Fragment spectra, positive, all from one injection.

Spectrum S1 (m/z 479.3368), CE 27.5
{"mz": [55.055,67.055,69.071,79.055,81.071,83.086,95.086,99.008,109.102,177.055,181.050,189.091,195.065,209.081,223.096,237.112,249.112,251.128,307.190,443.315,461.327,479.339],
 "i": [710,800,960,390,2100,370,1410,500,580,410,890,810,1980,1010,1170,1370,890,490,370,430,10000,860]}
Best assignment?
Ion formula C28H47O6+; adduct and structure open. Confidence 0.97.
Annotated peaks: m/z 479.339 precursor; m/z 461.327 C28H45O5+ (H2O lost); m/z 443.315 C28H43O4+ (2 H2O lost); m/z 251.128 C14H19O4+; m/z 249.112 C14H17O4+; m/z 237.112 C13H17O4+; m/z 223.096 C12H15O4+; m/z 209.081 C11H13O4+; m/z 195.065 C10H11O4+; m/z 189.091 C12H13O2+; m/z 181.050 C9H9O4+; m/z 177.055 C10H9O3+; m/z 109.102 C8H13+; m/z 99.008 C4H3O3+; m/z 95.086 C7H11+; m/z 81.071 C6H9+; m/z 69.071 C5H9+; m/z 67.055 C5H7+; m/z 55.055 C4H7+

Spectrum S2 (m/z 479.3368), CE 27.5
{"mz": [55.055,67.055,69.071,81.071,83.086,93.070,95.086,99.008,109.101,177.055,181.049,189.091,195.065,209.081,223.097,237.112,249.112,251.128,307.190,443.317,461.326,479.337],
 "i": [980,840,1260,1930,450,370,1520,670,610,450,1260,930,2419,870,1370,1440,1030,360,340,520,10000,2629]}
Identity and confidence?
Ion formula C28H47O6+; adduct and structure open. Confidence 0.97.
Annotated peaks: m/z 479.337 precursor; m/z 461.326 C28H45O5+ (H2O lost); m/z 443.317 C28H43O4+ (2 H2O lost); m/z 249.112 C14H17O4+; m/z 237.112 C13H17O4+; m/z 223.097 C12H15O4+; m/z 209.081 C11H13O4+; m/z 195.065 C10H11O4+; m/z 189.091 C12H13O2+; m/z 181.049 C9H9O4+; m/z 177.055 C10H9O3+; m/z 109.101 C8H13+; m/z 99.008 C4H3O3+; m/z 95.086 C7H11+; m/z 83.086 C6H11+; m/z 81.071 C6H9+; m/z 69.071 C5H9+; m/z 67.055 C5H7+; m/z 55.055 C4H7+

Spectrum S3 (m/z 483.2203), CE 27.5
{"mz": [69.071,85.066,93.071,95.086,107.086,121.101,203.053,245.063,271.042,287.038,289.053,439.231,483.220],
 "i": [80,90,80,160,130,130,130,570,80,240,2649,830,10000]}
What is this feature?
C22H36NaO10+; most likely C22H36O10 as [M+Na]+. No structure assigned. Confidence 0.94.
Annotated peaks: m/z 483.220 precursor; m/z 439.231 C21H36NaO8+ (CO2 lost); m/z 289.053 C9H14NaO9+; m/z 287.038 C9H12NaO9+; m/z 245.063 C8H14NaO7+; m/z 203.053 C6H12NaO6+; m/z 121.101 C9H13+; m/z 107.086 C8H11+; m/z 95.086 C7H11+

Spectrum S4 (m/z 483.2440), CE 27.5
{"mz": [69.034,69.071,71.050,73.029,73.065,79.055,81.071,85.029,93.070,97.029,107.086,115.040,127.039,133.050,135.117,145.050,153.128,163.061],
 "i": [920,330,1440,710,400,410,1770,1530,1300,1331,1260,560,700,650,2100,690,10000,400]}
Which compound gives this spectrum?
Ion formula C21H39O12+; adduct and structure open. Confidence 1.00.
Annotated peaks: m/z 163.061 C6H11O5+; m/z 153.128 C10H17O+; m/z 145.050 C6H9O4+; m/z 135.117 C10H15+; m/z 133.050 C5H9O4+; m/z 127.039 C6H7O3+; m/z 115.040 C5H7O3+; m/z 107.086 C8H11+; m/z 97.029 C5H5O2+; m/z 93.070 C7H9+; m/z 85.029 C4H5O2+; m/z 81.071 C6H9+; m/z 79.055 C6H7+; m/z 73.065 C4H9O+; m/z 73.029 C3H5O2+; m/z 71.050 C4H7O+; m/z 69.034 C4H5O+

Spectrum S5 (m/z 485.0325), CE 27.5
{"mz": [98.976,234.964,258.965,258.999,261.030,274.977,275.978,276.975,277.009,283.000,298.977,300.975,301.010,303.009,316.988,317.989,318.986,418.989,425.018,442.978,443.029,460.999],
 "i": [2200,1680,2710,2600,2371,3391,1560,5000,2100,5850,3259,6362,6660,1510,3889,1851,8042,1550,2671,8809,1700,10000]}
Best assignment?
Unassigned.

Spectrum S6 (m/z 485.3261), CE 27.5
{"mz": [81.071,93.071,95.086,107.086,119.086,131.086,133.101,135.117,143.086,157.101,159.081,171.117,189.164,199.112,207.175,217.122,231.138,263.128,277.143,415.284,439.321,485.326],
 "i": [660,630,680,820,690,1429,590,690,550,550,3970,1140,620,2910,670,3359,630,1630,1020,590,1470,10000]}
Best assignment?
Ion formula C30H45O5+; adduct and structure open. Confidence 0.99.
Annotated peaks: m/z 485.326 precursor; m/z 439.321 C29H43O3+ (CH2O2 lost); m/z 415.284 C26H39O4+ (C4H6O lost); m/z 277.143 C16H21O4+; m/z 263.128 C15H19O4+; m/z 231.138 C15H19O2+; m/z 217.122 C14H17O2+; m/z 207.175 C14H23O+; m/z 199.112 C14H15O+; m/z 189.164 C14H21+; m/z 171.117 C13H15+; m/z 159.081 C11H11O+; m/z 157.101 C12H13+; m/z 143.086 C11H11+; m/z 135.117 C10H15+; m/z 133.101 C10H13+; m/z 131.086 C10H11+; m/z 119.086 C9H11+; m/z 107.086 C8H11+; m/z 95.086 C7H11+; m/z 93.071 C7H9+; m/z 81.071 C6H9+

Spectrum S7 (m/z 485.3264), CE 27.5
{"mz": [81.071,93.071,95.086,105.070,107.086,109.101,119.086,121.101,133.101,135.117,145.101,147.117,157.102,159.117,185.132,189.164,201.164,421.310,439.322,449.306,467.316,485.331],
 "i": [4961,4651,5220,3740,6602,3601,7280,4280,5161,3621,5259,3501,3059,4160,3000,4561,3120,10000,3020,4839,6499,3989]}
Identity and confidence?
Level 3: related to the [M+H-H2O]+ ion of Asiatic Acid, CC1CCC2(C(=O)O)CCC3(C)C(=CCC4C5(C)CC(O)C(O)C(C)(CO)C5CCC43C)C2C1C, with +O -H2 (+13.9793 Da). Ion formula C30H45O5+. Likely change: CH2 oxidized to a carbonyl. Treat the relationship as a lead only.
Annotated peaks: m/z 485.331 precursor; m/z 467.316 C30H43O4+ (H2O lost); m/z 449.306 C30H41O3+ (2 H2O lost); m/z 439.322 C29H43O3+ (CH2O2 lost); m/z 421.310 C29H41O2+ (CH2O2 + H2O lost); m/z 201.164 C15H21+; m/z 189.164 C14H21+; m/z 159.117 C12H15+; m/z 157.102 C12H13+; m/z 147.117 C11H15+; m/z 145.101 C11H13+; m/z 135.117 C10H15+; m/z 133.101 C10H13+; m/z 121.101 C9H13+; m/z 119.086 C9H11+; m/z 109.101 C8H13+; m/z 107.086 C8H11+; m/z 105.070 C8H9+; m/z 95.086 C7H11+; m/z 93.071 C7H9+; m/z 81.071 C6H9+

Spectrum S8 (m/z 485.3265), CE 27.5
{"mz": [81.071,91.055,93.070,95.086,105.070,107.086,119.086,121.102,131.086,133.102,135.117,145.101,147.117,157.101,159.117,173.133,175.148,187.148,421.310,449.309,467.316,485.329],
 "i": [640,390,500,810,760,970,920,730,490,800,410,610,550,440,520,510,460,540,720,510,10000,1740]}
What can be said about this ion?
C30H45O5+; most likely C30H44O5 as [M+H]+. No structure assigned. Confidence 0.91.
Annotated peaks: m/z 485.329 precursor; m/z 467.316 C30H43O4+ (H2O lost); m/z 421.310 C29H41O2+ (CH2O2 + H2O lost); m/z 187.148 C14H19+; m/z 175.148 C13H19+; m/z 173.133 C13H17+; m/z 159.117 C12H15+; m/z 157.101 C12H13+; m/z 147.117 C11H15+; m/z 145.101 C11H13+; m/z 135.117 C10H15+; m/z 133.102 C10H13+; m/z 131.086 C10H11+; m/z 121.102 C9H13+; m/z 119.086 C9H11+; m/z 107.086 C8H11+; m/z 105.070 C8H9+; m/z 95.086 C7H11+; m/z 93.070 C7H9+; m/z 81.071 C6H9+

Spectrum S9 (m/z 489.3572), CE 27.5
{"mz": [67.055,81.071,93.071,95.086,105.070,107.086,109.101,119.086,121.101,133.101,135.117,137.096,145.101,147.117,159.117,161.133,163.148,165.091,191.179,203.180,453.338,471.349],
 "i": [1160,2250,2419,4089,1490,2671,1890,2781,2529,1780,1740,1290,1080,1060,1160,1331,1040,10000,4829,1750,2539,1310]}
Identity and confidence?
Ion formula C30H49O5+; adduct and structure open. Confidence 1.00.
Annotated peaks: m/z 471.349 C30H47O4+ (H2O lost); m/z 453.338 C30H45O3+ (2 H2O lost); m/z 203.180 C15H23+; m/z 191.179 C14H23+; m/z 165.091 C10H13O2+; m/z 163.148 C12H19+; m/z 161.133 C12H17+; m/z 159.117 C12H15+; m/z 147.117 C11H15+; m/z 145.101 C11H13+; m/z 137.096 C9H13O+; m/z 135.117 C10H15+; m/z 133.101 C10H13+; m/z 121.101 C9H13+; m/z 119.086 C9H11+; m/z 109.101 C8H13+; m/z 107.086 C8H11+; m/z 105.070 C8H9+; m/z 95.086 C7H11+; m/z 93.071 C7H9+; m/z 81.071 C6H9+; m/z 67.055 C5H7+

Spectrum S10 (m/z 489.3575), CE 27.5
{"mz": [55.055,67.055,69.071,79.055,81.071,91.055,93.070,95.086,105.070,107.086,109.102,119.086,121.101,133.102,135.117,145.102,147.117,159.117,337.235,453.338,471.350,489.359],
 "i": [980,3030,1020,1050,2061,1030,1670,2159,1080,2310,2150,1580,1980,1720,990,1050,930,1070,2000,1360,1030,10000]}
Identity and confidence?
Ion formula C30H49O5+; adduct and structure open. Confidence 0.99.
Annotated peaks: m/z 489.359 precursor; m/z 453.338 C30H45O3+ (2 H2O lost); m/z 159.117 C12H15+; m/z 147.117 C11H15+; m/z 145.102 C11H13+; m/z 135.117 C10H15+; m/z 133.102 C10H13+; m/z 121.101 C9H13+; m/z 119.086 C9H11+; m/z 109.102 C8H13+; m/z 107.086 C8H11+; m/z 105.070 C8H9+; m/z 95.086 C7H11+; m/z 93.070 C7H9+; m/z 91.055 C7H7+; m/z 81.071 C6H9+; m/z 79.055 C6H7+; m/z 69.071 C5H9+; m/z 67.055 C5H7+; m/z 55.055 C4H7+

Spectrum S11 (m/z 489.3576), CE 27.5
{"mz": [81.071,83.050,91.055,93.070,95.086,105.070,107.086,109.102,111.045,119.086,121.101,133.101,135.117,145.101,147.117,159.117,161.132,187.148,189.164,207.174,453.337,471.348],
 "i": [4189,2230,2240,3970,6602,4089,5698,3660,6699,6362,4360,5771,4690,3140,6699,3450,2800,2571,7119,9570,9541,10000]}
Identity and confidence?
Ion formula C30H49O5+; adduct and structure open. Confidence 1.00.
Annotated peaks: m/z 471.348 C30H47O4+ (H2O lost); m/z 453.337 C30H45O3+ (2 H2O lost); m/z 207.174 C14H23O+; m/z 189.164 C14H21+; m/z 187.148 C14H19+; m/z 161.132 C12H17+; m/z 159.117 C12H15+; m/z 147.117 C11H15+; m/z 145.101 C11H13+; m/z 135.117 C10H15+; m/z 133.101 C10H13+; m/z 121.101 C9H13+; m/z 119.086 C9H11+; m/z 111.045 C6H7O2+; m/z 109.102 C8H13+; m/z 107.086 C8H11+; m/z 105.070 C8H9+; m/z 95.086 C7H11+; m/z 93.070 C7H9+; m/z 91.055 C7H7+; m/z 83.050 C5H7O+; m/z 81.071 C6H9+

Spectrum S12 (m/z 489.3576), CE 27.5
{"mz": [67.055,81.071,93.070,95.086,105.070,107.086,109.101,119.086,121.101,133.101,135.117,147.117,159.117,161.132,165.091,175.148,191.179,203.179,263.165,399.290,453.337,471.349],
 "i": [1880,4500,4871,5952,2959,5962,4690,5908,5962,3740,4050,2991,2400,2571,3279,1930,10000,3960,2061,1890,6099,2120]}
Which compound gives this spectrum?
Ion formula C30H49O5+; adduct and structure open. Confidence 1.00.
Annotated peaks: m/z 471.349 C30H47O4+ (H2O lost); m/z 453.337 C30H45O3+ (2 H2O lost); m/z 399.290 C26H39O3+ (C4H10O2 lost); m/z 263.165 C16H23O3+; m/z 203.179 C15H23+; m/z 191.179 C14H23+; m/z 175.148 C13H19+; m/z 165.091 C10H13O2+; m/z 161.132 C12H17+; m/z 159.117 C12H15+; m/z 147.117 C11H15+; m/z 135.117 C10H15+; m/z 133.101 C10H13+; m/z 121.101 C9H13+; m/z 119.086 C9H11+; m/z 109.101 C8H13+; m/z 107.086 C8H11+; m/z 105.070 C8H9+; m/z 95.086 C7H11+; m/z 93.070 C7H9+; m/z 81.071 C6H9+; m/z 67.055 C5H7+

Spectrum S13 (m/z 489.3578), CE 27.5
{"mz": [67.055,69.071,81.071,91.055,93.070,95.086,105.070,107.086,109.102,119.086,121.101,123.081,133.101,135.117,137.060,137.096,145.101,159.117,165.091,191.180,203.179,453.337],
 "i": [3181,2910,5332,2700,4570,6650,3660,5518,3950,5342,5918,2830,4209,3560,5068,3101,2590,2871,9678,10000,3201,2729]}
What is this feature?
Ion formula C30H49O5+; adduct and structure open. Confidence 1.00.
Annotated peaks: m/z 453.337 C30H45O3+ (2 H2O lost); m/z 203.179 C15H23+; m/z 191.180 C14H23+; m/z 165.091 C10H13O2+; m/z 159.117 C12H15+; m/z 145.101 C11H13+; m/z 137.096 C9H13O+; m/z 137.060 C8H9O2+; m/z 135.117 C10H15+; m/z 133.101 C10H13+; m/z 123.081 C8H11O+; m/z 121.101 C9H13+; m/z 119.086 C9H11+; m/z 109.102 C8H13+; m/z 107.086 C8H11+; m/z 105.070 C8H9+; m/z 95.086 C7H11+; m/z 93.070 C7H9+; m/z 91.055 C7H7+; m/z 81.071 C6H9+; m/z 69.071 C5H9+; m/z 67.055 C5H7+

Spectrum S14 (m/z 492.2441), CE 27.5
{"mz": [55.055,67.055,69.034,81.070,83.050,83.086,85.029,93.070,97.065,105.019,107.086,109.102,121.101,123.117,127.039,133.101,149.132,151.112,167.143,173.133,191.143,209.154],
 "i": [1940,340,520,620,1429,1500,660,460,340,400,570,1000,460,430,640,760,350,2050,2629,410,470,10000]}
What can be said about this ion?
C22H38NO11+; most likely C22H34O11 as [M+NH4]+. No structure assigned. Confidence 0.95.
Annotated peaks: m/z 209.154 C13H21O2+; m/z 191.143 C13H19O+; m/z 173.133 C13H17+; m/z 167.143 C11H19O+; m/z 151.112 C10H15O+; m/z 133.101 C10H13+; m/z 127.039 C6H7O3+; m/z 123.117 C9H15+; m/z 121.101 C9H13+; m/z 109.102 C8H13+; m/z 107.086 C8H11+; m/z 105.019 C3H5O4+; m/z 93.070 C7H9+; m/z 85.029 C4H5O2+; m/z 83.086 C6H11+; m/z 83.050 C5H7O+; m/z 81.070 C6H9+; m/z 69.034 C4H5O+; m/z 55.055 C4H7+

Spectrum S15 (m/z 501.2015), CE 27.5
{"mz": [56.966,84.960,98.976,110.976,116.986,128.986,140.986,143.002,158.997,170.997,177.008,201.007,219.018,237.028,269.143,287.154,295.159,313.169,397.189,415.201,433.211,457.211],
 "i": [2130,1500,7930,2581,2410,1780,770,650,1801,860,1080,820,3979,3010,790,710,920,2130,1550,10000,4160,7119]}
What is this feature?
No annotation.

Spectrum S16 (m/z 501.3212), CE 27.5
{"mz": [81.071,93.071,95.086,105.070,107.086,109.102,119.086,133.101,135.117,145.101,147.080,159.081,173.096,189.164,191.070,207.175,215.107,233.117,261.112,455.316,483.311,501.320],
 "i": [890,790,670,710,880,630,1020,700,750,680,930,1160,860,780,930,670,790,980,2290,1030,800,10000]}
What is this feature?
Ion formula C30H45O6+; adduct and structure open. Confidence 1.00.
Annotated peaks: m/z 501.320 precursor; m/z 483.311 C30H43O5+ (H2O lost); m/z 455.316 C29H43O4+ (CH2O2 lost); m/z 261.112 C15H17O4+; m/z 233.117 C14H17O3+; m/z 215.107 C14H15O2+; m/z 207.175 C14H23O+; m/z 191.070 C11H11O3+; m/z 189.164 C14H21+; m/z 173.096 C12H13O+; m/z 159.081 C11H11O+; m/z 147.080 C10H11O+; m/z 145.101 C11H13+; m/z 135.117 C10H15+; m/z 133.101 C10H13+; m/z 119.086 C9H11+; m/z 109.102 C8H13+; m/z 107.086 C8H11+; m/z 105.070 C8H9+; m/z 95.086 C7H11+; m/z 93.071 C7H9+; m/z 81.071 C6H9+

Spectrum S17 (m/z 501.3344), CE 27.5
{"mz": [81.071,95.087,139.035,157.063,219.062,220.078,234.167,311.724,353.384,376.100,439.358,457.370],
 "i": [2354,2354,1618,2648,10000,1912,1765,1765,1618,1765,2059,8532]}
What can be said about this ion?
Not annotated.

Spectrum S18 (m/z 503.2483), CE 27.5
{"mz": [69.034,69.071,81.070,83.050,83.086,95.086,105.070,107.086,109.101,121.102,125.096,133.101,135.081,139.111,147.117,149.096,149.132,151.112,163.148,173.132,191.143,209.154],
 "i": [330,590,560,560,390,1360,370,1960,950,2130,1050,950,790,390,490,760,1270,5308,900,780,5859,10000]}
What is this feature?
Ion formula C24H39O11+; adduct and structure open. Confidence 0.99.
Annotated peaks: m/z 209.154 C13H21O2+; m/z 191.143 C13H19O+; m/z 173.132 C13H17+; m/z 163.148 C12H19+; m/z 151.112 C10H15O+; m/z 149.132 C11H17+; m/z 149.096 C10H13O+; m/z 147.117 C11H15+; m/z 135.081 C9H11O+; m/z 133.101 C10H13+; m/z 125.096 C8H13O+; m/z 121.102 C9H13+; m/z 109.101 C8H13+; m/z 107.086 C8H11+; m/z 95.086 C7H11+; m/z 83.050 C5H7O+; m/z 81.070 C6H9+; m/z 69.071 C5H9+

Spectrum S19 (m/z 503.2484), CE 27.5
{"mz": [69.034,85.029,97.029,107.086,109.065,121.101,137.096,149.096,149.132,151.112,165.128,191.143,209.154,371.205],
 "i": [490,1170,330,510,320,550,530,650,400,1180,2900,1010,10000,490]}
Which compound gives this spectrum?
C24H39O11+; most likely C24H38O11 as [M+H]+. No structure assigned. Confidence 0.94.
Annotated peaks: m/z 209.154 C13H21O2+; m/z 191.143 C13H19O+; m/z 165.128 C11H17O+; m/z 151.112 C10H15O+; m/z 149.132 C11H17+; m/z 149.096 C10H13O+; m/z 137.096 C9H13O+; m/z 121.101 C9H13+; m/z 107.086 C8H11+; m/z 85.029 C4H5O2+; m/z 69.034 C4H5O+

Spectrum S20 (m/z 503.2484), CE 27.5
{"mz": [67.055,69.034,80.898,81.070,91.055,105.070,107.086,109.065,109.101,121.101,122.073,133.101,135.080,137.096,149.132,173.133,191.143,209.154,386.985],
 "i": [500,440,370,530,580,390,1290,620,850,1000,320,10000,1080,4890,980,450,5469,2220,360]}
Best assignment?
C24H39O11+; most likely C24H38O11 as [M+H]+. No structure assigned. Likely class: Fatty Acyls. Confidence 0.99.
Annotated peaks: m/z 209.154 C13H21O2+; m/z 191.143 C13H19O+; m/z 173.133 C13H17+; m/z 149.132 C11H17+; m/z 137.096 C9H13O+; m/z 135.080 C9H11O+; m/z 133.101 C10H13+; m/z 121.101 C9H13+; m/z 109.101 C8H13+; m/z 109.065 C7H9O+; m/z 107.086 C8H11+; m/z 91.055 C7H7+; m/z 81.070 C6H9+; m/z 69.034 C4H5O+; m/z 67.055 C5H7+
Chance of each structure for C24H38O11 [M+H]+: Eriojaposide A, CC1=CC(=O)CC(C)(C)C1C=CC(C)OC1OC(COC2OCC(O)C(O)C2O)C(O)C(O)C1O (0.27); CC1=CC(=O)CC(C)(C)C1C=CC(C)OC1OC(COC2OC(CO)C(O)C2O)C(O)C(O)C1O (0.10); 3-Oxo-alpha-ionol 9-[apiosyl-(1->6)-glucoside], CC1=CC(=O)CC(C)(C)C1C=CC(C)OC1OC(COC2OCC(O)(CO)C2O)C(O)C(O)C1O (0.08); none of these (0.55)

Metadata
Source given for the study: Ilex latifolia
MS platform: Q Exactive
Data set: Reference metabolome of Ilex latifolia, several tissues, redundant spectra removed
